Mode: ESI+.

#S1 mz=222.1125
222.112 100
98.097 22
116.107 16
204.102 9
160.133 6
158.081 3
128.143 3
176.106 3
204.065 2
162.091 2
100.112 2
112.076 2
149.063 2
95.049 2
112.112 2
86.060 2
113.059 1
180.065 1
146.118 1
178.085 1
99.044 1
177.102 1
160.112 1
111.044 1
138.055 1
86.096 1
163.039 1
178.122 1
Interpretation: Likely formula C12H15NO3 ([M+H]+, ion C12H16NO3+). RT = 59 s.
Assigned peaks: 86.060 C4H8NO+ | 86.096 C5H12N+ | 95.049 C6H7O+ | 98.097 C6H12N+ | 99.044 C5H7O2+ | 111.044 C6H7O2+ | 112.076 C6H10NO+ | 113.059 C6H9O2+ | 138.055 C7H8NO2+ (loss of C5H8O) | 158.081 C7H12NO3+ (loss of C5H4) | 160.112 C11H14N+ (loss of CH2O3) | 162.091 C10H12NO+ (loss of C2H4O2) | 163.039 C9H7O3+ (loss of C3H9N) | 176.106 C11H14NO+ (loss of CH2O2) | 178.085 C10H12NO2+ (loss of C2H4O) | 178.122 C11H16NO+ (loss of CO2) | 180.065 C9H10NO3+ (loss of C3H6) | 204.102 C12H14NO2+ (loss of H2O) | 222.112 C12H16NO3+ precursor

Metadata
Source given for the study: environmental samples
Acquired on: Q Exactive
Preparation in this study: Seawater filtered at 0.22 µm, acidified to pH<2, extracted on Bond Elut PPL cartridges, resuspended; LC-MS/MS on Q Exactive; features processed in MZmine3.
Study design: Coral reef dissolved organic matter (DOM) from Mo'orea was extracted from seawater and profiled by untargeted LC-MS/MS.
Method: Q Exactive LC-MS/MS, PPL extract
Setting: coral reef, Mo'orea
Material: seawater DOM (PPL extract)
Data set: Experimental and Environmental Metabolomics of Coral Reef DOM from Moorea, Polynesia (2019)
